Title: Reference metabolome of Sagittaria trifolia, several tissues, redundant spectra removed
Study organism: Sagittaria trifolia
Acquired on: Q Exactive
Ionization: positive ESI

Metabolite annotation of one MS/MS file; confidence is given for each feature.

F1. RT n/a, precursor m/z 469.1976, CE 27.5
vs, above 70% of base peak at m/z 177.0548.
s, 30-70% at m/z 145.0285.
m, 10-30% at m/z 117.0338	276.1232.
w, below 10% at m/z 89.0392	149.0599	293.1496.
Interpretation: Level 3: related to the [M+H]+ ion of N-(4-acetamidobutyl)-3-(4-hydroxy-3-methoxyphenyl)prop-2-enamide, COc1cc(C=CC(=O)NCCCCNC(C)=O)ccc1O, with +C9H6O3 (+162.0317 Da). So [M+H]+ of C25H28N2O7. The link is tentative.
Annotated peaks: 293.1496: C15H21N2O4+ (C10H8O3 lost); 276.1232: C15H18NO4+ (C10H11NO3 lost); 177.0548: C10H9O3+; 149.0599: C9H9O2+; 145.0285: C9H5O2+; 117.0338: C8H5O+; 89.0392: C7H5+

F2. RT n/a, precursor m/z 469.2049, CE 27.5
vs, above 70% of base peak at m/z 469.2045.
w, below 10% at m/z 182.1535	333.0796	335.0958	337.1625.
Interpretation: Ion C21H34NaO10+, likely [M+Na]+ of C21H34O10; structure open.
Chance of each structure for C21H34O10 [M+Na]+: CC1(C)C2C=C(COC3OC(COC4OCC(O)(CO)C4O)C(O)C(O)C3O)CC1C2 (0.07); CC1(C)C2CC=C(COC3OC(COC4OCC(O)C(O)C4O)C(O)C(O)C3O)C1C2 (0.06); CC1(C)C2CC=C(COC3OC(COC4OC(CO)C(O)C4O)C(O)C(O)C3O)C1C2 (0.04); something else (0.83)
Annotated peaks: 469.2045: precursor; 337.1625: C16H26NaO6+ (C5H8O4 lost); 335.0958: C11H20NaO10+ (C10H14 lost); 333.0796: C11H18NaO10+ (C10H16 lost)

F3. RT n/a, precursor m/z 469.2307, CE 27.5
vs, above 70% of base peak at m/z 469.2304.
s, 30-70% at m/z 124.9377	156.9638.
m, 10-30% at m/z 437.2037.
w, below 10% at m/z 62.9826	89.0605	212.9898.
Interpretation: No annotation.

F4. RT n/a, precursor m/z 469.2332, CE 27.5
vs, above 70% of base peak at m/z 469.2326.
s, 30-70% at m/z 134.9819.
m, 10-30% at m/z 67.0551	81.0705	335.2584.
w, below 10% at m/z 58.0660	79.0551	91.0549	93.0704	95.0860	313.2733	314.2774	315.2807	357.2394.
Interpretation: Ion C22H39NaO7P+, likely [M+Na]+ of C22H39O7P; structure open.
Annotated peaks: 469.2326: precursor; 335.2584: C21H35O3+ (CH4NaO4P lost); 313.2733: C19H37O3+ (C3H2NaO4P lost); 134.9819: CH5NaO4P+; 95.0860: C7H11+; 93.0704: C7H9+; 91.0549: C7H7+; 81.0705: C6H9+; 79.0551: C6H7+; 67.0551: C5H7+

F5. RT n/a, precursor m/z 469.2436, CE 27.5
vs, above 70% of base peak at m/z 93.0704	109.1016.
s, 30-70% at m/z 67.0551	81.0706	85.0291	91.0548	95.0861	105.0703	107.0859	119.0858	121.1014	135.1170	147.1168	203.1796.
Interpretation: The ion is C24H37O9+.
Annotated peaks: 203.1796: C15H23+; 147.1168: C11H15+; 135.1170: C10H15+; 121.1014: C9H13+; 119.0858: C9H11+; 109.1016: C8H13+; 107.0859: C8H11+; 105.0703: C8H9+; 95.0861: C7H11+; 93.0704: C7H9+; 91.0548: C7H7+; 85.0291: C4H5O2+; 81.0706: C6H9+; 67.0551: C5H7+

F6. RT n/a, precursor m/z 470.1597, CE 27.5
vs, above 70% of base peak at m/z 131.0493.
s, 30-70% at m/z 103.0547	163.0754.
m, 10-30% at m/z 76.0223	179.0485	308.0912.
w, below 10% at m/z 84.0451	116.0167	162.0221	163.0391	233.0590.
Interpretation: Ion C20H28N3O8S+, likely [M+H]+ of C20H27N3O8S; structure open.
Chance of each structure for C20H27N3O8S [M+H]+: COc1cc(C=CCSCC(NC(=O)CCC(N)C(=O)O)C(=O)NCC(=O)O)ccc1O (0.23); COc1cc(C=CCNC(CCC(=O)NC(CS)C(=O)NCC(=O)O)C(=O)O)ccc1O (in silico) (0.05); something else (0.72)
Annotated peaks: 233.0590: C8H13N2O4S+; 163.0754: C10H11O2+; 163.0391: C9H7O3+; 162.0221: C5H8NO3S+; 131.0493: C9H7O+; 116.0167: C4H6NOS+; 103.0547: C8H7+; 84.0451: C4H6NO+; 76.0223: C2H6NS+

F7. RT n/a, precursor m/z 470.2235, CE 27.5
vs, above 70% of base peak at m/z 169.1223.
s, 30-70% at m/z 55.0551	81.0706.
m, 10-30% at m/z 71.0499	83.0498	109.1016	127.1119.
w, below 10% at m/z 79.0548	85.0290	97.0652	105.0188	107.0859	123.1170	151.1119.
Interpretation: Ion C19H36NO12+, likely [M+NH4]+ of C19H32O12; structure open.
Annotated peaks: 169.1223: C10H17O2+; 151.1119: C10H15O+; 127.1119: C8H15O+; 123.1170: C9H15+; 109.1016: C8H13+; 107.0859: C8H11+; 105.0188: C3H5O4+; 97.0652: C6H9O+; 85.0290: C4H5O2+; 83.0498: C5H7O+; 81.0706: C6H9+; 79.0548: C6H7+; 71.0499: C4H7O+; 55.0551: C4H7+

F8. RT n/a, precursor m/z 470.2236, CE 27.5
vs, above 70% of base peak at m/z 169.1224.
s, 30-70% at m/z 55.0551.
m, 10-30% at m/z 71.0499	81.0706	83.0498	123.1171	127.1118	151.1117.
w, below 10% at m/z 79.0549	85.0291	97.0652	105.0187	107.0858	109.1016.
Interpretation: Ion C19H36NO12+, likely [M+NH4]+ of C19H32O12; structure open.
Annotated peaks: 169.1224: C10H17O2+; 151.1117: C10H15O+; 127.1118: C8H15O+; 123.1171: C9H15+; 109.1016: C8H13+; 107.0858: C8H11+; 105.0187: C3H5O4+; 97.0652: C6H9O+; 85.0291: C4H5O2+; 83.0498: C5H7O+; 81.0706: C6H9+; 79.0549: C6H7+; 71.0499: C4H7O+; 55.0551: C4H7+

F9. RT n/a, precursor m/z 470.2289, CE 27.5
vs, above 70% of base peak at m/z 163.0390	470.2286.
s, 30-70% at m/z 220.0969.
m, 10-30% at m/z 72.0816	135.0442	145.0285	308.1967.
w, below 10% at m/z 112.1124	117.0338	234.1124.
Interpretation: Formula C25H31N3O6, ion [M+H]+. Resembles Di-caffeoyl-spermidine (C(CCNC(=O)C=Cc1ccc(O)c(O)c1)NCCCCNC(=O)C=Cc1ccc(O)c(O)c1) but not peak for peak; possibly an isomer.
Annotated peaks: 470.2286: precursor; 308.1967: C16H26N3O3+ (C9H6O3 lost); 234.1124: C13H16NO3+; 220.0969: C12H14NO3+; 163.0390: C9H7O3+

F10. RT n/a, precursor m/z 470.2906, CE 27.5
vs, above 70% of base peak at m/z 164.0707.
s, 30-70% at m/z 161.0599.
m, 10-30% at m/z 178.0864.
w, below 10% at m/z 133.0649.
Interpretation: Best ion formula, uncertain: C28H40NO5+.
Annotated peaks: 178.0864: C10H12NO2+; 164.0707: C9H10NO2+; 161.0599: C10H9O2+; 133.0649: C9H9O+

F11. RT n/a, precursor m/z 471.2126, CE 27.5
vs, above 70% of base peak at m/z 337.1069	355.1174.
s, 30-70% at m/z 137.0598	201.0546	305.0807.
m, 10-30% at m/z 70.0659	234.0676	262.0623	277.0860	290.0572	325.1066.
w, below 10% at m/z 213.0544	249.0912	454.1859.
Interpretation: Ion C25H31N2O7+, likely [M+NH4]+ of C25H27NO7; structure open.
Annotated peaks: 454.1859: C25H28NO7+ (NH3 lost); 355.1174: C20H19O6+ (C5H12N2O lost); 337.1069: C20H17O5+ (C5H14N2O2 lost); 325.1066: C19H17O5+ (C6H14N2O2 lost); 277.0860: C18H13O3+ (C7H18N2O4 lost); 262.0623: C17H10O3+•; 249.0912: C17H13O2+; 234.0676: C16H10O2+•; 213.0544: C13H9O3+; 201.0546: C12H9O3+; 137.0598: C8H9O2+; 70.0659: C4H8N+

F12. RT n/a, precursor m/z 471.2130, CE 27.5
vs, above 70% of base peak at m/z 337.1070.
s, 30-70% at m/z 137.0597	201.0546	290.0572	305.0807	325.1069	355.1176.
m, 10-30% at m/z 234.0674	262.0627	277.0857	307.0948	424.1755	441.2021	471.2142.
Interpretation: Ion C25H31N2O7+, likely [M+NH4]+ of C25H27NO7; structure open.
Annotated peaks: 471.2142: precursor; 441.2021: C24H29N2O6+ (CH2O lost); 424.1755: C24H26NO6+ (CH5NO lost); 355.1176: C20H19O6+ (C5H12N2O lost); 337.1070: C20H17O5+ (C5H14N2O2 lost); 325.1069: C19H17O5+ (C6H14N2O2 lost); 277.0857: C18H13O3+ (C7H18N2O4 lost); 262.0627: C17H10O3+•; 234.0674: C16H10O2+•; 201.0546: C12H9O3+; 137.0597: C8H9O2+

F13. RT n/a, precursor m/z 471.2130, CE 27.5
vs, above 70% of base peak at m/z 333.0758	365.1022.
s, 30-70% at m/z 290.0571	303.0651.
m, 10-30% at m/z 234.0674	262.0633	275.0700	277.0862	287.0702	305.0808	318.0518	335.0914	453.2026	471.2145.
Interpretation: Unassigned.

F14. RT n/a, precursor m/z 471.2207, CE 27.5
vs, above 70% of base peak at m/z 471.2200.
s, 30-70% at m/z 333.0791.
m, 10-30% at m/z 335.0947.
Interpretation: Ion C21H36NaO10+, likely [M+Na]+ of C21H36O10; structure open.
Chance of each structure for C21H36O10 [M+Na]+: CC(C)=CCCC(C)=CCOC1OC(COC2OC(CO)C(O)C2O)C(O)C(O)C1O (0.09); Linalyl beta-vicianoside, C=CC(C)(CCC=C(C)C)OC1OC(COC2OCC(O)C(O)C2O)C(O)C(O)C1O (0.06); C=CC(C)(CCC=C(C)C)OC1OC(COC2OC(CO)C(O)C2O)C(O)C(O)C1O (0.05); C=CC(C)(CCC=C(C)C)OC1OC(COC2OCC(O)(CO)C2O)C(O)C(O)C1O (0.04); something else (0.76)
Annotated peaks: 471.2200: precursor; 335.0947: C11H20NaO10+ (C10H16 lost); 333.0791: C11H18NaO10+ (C10H18 lost)

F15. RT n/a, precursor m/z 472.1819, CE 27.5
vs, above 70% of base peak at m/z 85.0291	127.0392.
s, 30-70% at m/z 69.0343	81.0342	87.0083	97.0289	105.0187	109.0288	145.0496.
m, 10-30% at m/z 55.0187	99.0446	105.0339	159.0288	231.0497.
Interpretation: Ion C21H30NO11+, likely [M+NH4]+ of C21H26O11; structure open.
Annotated peaks: 231.0497: C9H11O7+; 159.0288: C6H7O5+; 145.0496: C6H9O4+; 127.0392: C6H7O3+; 109.0288: C6H5O2+; 105.0339: C7H5O+; 105.0187: C3H5O4+; 99.0446: C5H7O2+; 97.0289: C5H5O2+; 87.0083: C3H3O3+; 85.0291: C4H5O2+; 81.0342: C5H5O+; 69.0343: C4H5O+; 55.0187: C3H3O+

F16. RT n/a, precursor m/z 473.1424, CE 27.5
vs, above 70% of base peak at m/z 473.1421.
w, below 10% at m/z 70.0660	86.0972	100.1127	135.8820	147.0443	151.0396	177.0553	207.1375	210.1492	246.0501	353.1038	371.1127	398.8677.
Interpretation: Not annotated.

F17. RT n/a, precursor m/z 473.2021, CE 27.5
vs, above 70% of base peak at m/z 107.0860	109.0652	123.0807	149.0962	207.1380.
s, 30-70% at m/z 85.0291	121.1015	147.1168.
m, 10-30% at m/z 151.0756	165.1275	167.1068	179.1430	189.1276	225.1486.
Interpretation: Ion C22H33O11+, likely [M+H]+ of C22H32O11; structure open.
Annotated peaks: 225.1486: C13H21O3+; 207.1380: C13H19O2+; 189.1276: C13H17O+; 179.1430: C12H19O+; 167.1068: C10H15O2+; 165.1275: C11H17O+; 151.0756: C9H11O2+; 149.0962: C10H13O+; 147.1168: C11H15+; 123.0807: C8H11O+; 121.1015: C9H13+; 109.0652: C7H9O+; 107.0860: C8H11+; 85.0291: C4H5O2+

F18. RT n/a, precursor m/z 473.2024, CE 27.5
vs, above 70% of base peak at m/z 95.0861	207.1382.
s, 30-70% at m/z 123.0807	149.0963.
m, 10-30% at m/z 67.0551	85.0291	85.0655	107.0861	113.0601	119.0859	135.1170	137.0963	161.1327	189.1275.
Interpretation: The ion is C22H33O11+.
Annotated peaks: 207.1382: C13H19O2+; 189.1275: C13H17O+; 161.1327: C12H17+; 149.0963: C10H13O+; 137.0963: C9H13O+; 135.1170: C10H15+; 123.0807: C8H11O+; 119.0859: C9H11+; 113.0601: C6H9O2+; 107.0861: C8H11+; 95.0861: C7H11+; 85.0655: C5H9O+; 85.0291: C4H5O2+; 67.0551: C5H7+

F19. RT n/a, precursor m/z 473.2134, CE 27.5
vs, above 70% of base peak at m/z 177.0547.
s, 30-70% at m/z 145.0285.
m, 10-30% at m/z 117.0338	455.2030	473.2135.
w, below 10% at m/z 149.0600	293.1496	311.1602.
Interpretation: Formula only (level 4): C21H32N2O10, [M+H]+.
Annotated peaks: 473.2135: precursor; 455.2030: C21H31N2O9+ (H2O lost); 311.1602: C15H23N2O5+ (C6H10O5 lost); 293.1496: C15H21N2O4+ (C6H12O6 lost); 177.0547: C10H9O3+; 149.0600: C9H9O2+; 145.0285: C9H5O2+; 117.0338: C8H5O+

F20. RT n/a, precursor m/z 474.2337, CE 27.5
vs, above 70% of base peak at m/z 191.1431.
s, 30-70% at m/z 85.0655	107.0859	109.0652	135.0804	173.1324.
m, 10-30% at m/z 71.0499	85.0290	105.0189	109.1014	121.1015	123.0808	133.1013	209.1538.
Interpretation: Ion C22H36NO10+, likely [M+NH4]+ of C22H32O10; structure open.
Annotated peaks: 209.1538: C13H21O2+; 191.1431: C13H19O+; 173.1324: C13H17+; 135.0804: C9H11O+; 133.1013: C10H13+; 123.0808: C8H11O+; 121.1015: C9H13+; 109.1014: C8H13+; 109.0652: C7H9O+; 107.0859: C8H11+; 105.0189: C3H5O4+; 85.0655: C5H9O+; 85.0290: C4H5O2+; 71.0499: C4H7O+

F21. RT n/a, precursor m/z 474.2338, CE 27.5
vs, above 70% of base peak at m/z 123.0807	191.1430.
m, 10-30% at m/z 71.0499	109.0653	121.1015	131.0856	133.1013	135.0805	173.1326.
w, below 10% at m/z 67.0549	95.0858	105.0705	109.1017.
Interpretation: Ion C22H36NO10+, likely [M+NH4]+ of C22H32O10; structure open.
Annotated peaks: 191.1430: C13H19O+; 173.1326: C13H17+; 135.0805: C9H11O+; 133.1013: C10H13+; 131.0856: C10H11+; 123.0807: C8H11O+; 121.1015: C9H13+; 109.1017: C8H13+; 109.0653: C7H9O+; 105.0705: C8H9+; 95.0858: C7H11+; 71.0499: C4H7O+; 67.0549: C5H7+

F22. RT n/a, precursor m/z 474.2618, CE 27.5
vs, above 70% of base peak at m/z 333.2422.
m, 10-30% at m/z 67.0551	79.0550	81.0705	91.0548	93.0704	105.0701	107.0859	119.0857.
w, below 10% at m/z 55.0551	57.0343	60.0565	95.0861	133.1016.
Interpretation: Level 3: LPE 18:4 | C23H40NO7P | [M+H]+. The chain is known only by its carbons and double bonds.
Annotated peaks: 333.2422: C21H33O3+ (C2H8NO4P lost); 133.1016: C10H13+; 119.0857: C9H11+; 107.0859: C8H11+; 105.0701: C8H9+; 95.0861: C7H11+; 93.0704: C7H9+; 91.0548: C7H7+; 81.0705: C6H9+; 79.0550: C6H7+; 67.0551: C5H7+; 57.0343: C3H5O+; 55.0551: C4H7+

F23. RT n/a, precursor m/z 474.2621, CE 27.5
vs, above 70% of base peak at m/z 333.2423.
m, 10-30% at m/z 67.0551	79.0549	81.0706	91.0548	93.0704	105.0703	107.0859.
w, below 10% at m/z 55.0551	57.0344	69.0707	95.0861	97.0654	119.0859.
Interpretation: Level 3: LPE 18:4 | C23H40NO7P | [M+H]+. Double-bond position and branching are not determined.
Annotated peaks: 333.2423: C21H33O3+ (C2H8NO4P lost); 119.0859: C9H11+; 107.0859: C8H11+; 105.0703: C8H9+; 97.0654: C6H9O+; 95.0861: C7H11+; 93.0704: C7H9+; 91.0548: C7H7+; 81.0706: C6H9+; 79.0549: C6H7+; 69.0707: C5H9+; 67.0551: C5H7+; 57.0344: C3H5O+; 55.0551: C4H7+

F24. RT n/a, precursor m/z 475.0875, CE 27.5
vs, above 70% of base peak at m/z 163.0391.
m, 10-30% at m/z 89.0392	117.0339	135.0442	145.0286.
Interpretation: The ion is C22H19O12+.
Annotated peaks: 163.0391: C9H7O3+; 145.0286: C9H5O2+; 135.0442: C8H7O2+; 117.0339: C8H5O+; 89.0392: C7H5+

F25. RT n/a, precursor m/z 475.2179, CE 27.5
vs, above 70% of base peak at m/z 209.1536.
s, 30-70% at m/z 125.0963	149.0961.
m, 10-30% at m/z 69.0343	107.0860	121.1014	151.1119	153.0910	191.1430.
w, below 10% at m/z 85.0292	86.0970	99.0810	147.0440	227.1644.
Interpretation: The ion is C22H35O11+.
Annotated peaks: 227.1644: C13H23O3+; 209.1536: C13H21O2+; 191.1430: C13H19O+; 153.0910: C9H13O2+; 151.1119: C10H15O+; 149.0961: C10H13O+; 147.0440: C9H7O2+; 125.0963: C8H13O+; 121.1014: C9H13+; 107.0860: C8H11+; 99.0810: C6H11O+; 85.0292: C4H5O2+; 69.0343: C4H5O+

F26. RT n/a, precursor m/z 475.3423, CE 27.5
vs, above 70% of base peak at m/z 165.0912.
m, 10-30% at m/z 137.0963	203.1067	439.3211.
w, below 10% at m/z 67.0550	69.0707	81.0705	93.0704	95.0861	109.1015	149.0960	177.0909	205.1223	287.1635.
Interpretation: The ion is C29H47O5+.
Annotated peaks: 439.3211: C29H43O3+ (2 H2O lost); 205.1223: C13H17O2+; 203.1067: C13H15O2+; 177.0909: C11H13O2+; 165.0912: C10H13O2+; 149.0960: C10H13O+; 137.0963: C9H13O+; 109.1015: C8H13+; 95.0861: C7H11+; 93.0704: C7H9+; 81.0705: C6H9+; 69.0707: C5H9+; 67.0550: C5H7+

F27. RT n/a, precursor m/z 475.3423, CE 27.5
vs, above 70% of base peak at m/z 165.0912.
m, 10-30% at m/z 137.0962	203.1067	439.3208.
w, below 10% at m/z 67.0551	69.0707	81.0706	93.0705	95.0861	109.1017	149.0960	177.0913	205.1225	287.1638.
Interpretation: The ion is C29H47O5+.
Annotated peaks: 439.3208: C29H43O3+ (2 H2O lost); 287.1638: C18H23O3+ (C11H24O2 lost); 205.1225: C13H17O2+; 203.1067: C13H15O2+; 177.0913: C11H13O2+; 165.0912: C10H13O2+; 149.0960: C10H13O+; 137.0962: C9H13O+; 109.1017: C8H13+; 95.0861: C7H11+; 93.0705: C7H9+; 81.0706: C6H9+; 69.0707: C5H9+; 67.0551: C5H7+

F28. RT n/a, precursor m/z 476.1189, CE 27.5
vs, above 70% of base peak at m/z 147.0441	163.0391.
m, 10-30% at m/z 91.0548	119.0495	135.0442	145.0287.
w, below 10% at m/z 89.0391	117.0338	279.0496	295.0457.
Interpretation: The ion is C22H22NO11+.
Annotated peaks: 295.0457: C13H11O8+ (C9H11NO3 lost); 279.0496: C13H11O7+ (C9H11NO4 lost); 163.0391: C9H7O3+; 147.0441: C9H7O2+; 145.0287: C9H5O2+; 135.0442: C8H7O2+; 119.0495: C8H7O+; 117.0338: C8H5O+; 91.0548: C7H7+; 89.0391: C7H5+

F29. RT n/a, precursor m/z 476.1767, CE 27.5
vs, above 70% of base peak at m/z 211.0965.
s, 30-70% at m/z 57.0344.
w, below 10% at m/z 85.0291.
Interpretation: Ion C20H30NO12+, likely [M+NH4]+ of C20H26O12; structure open.
Chance of each structure for C20H26O12 [M+NH4]+: CCC(=O)c1cc(OC)c(OC2OC(COC(=O)CC(=O)O)C(O)C(O)C2O)c(OC)c1 (in silico) (0.16); something else (0.84)
Annotated peaks: 211.0965: C11H15O4+; 85.0291: C4H5O2+; 57.0344: C3H5O+

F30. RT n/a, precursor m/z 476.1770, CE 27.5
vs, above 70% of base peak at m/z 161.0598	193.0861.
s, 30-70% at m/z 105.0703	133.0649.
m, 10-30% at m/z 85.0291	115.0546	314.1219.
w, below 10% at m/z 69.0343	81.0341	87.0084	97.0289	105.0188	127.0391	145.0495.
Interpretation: Ion C20H30NO12+, likely [M+NH4]+ of C20H26O12; structure open. Likely class: Organooxygen compounds.
Chance of each structure for C20H26O12 [M+NH4]+: COc1cc(C=CCO)cc(OC)c1OC1OC(COC(=O)CC(=O)O)C(O)C(O)C1O (in silico) (0.20); something else (0.80)
Annotated peaks: 193.0861: C11H13O3+; 161.0598: C10H9O2+; 145.0495: C6H9O4+; 133.0649: C9H9O+; 127.0391: C6H7O3+; 115.0546: C9H7+; 105.0703: C8H9+; 105.0188: C3H5O4+; 97.0289: C5H5O2+; 87.0084: C3H3O3+; 85.0291: C4H5O2+; 81.0341: C5H5O+; 69.0343: C4H5O+

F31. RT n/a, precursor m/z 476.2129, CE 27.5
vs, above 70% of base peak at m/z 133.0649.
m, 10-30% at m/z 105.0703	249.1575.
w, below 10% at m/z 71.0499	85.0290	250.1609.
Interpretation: Ion C21H34NO11+, likely [M+NH4]+ of C21H30O11; structure open.
Annotated peaks: 133.0649: C9H9O+; 105.0703: C8H9+; 85.0290: C4H5O2+; 71.0499: C4H7O+

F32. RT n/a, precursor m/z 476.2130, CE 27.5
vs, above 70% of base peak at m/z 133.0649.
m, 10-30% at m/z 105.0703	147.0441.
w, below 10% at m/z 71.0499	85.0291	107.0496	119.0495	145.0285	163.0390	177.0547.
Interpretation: Ion C21H34NO11+, likely [M+NH4]+ of C21H30O11; structure open.
Annotated peaks: 177.0547: C10H9O3+; 163.0390: C9H7O3+; 147.0441: C9H7O2+; 145.0285: C9H5O2+; 133.0649: C9H9O+; 119.0495: C8H7O+; 107.0496: C7H7O+; 105.0703: C8H9+; 85.0291: C4H5O2+; 71.0499: C4H7O+

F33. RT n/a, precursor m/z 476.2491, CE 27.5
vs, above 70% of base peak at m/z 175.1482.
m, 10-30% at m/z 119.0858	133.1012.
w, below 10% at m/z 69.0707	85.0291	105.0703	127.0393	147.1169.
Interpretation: Ion C22H38NO10+, likely [M+NH4]+ of C22H34O10; structure open.
Annotated peaks: 175.1482: C13H19+; 147.1169: C11H15+; 133.1012: C10H13+; 127.0393: C6H7O3+; 119.0858: C9H11+; 105.0703: C8H9+; 85.0291: C4H5O2+; 69.0707: C5H9+
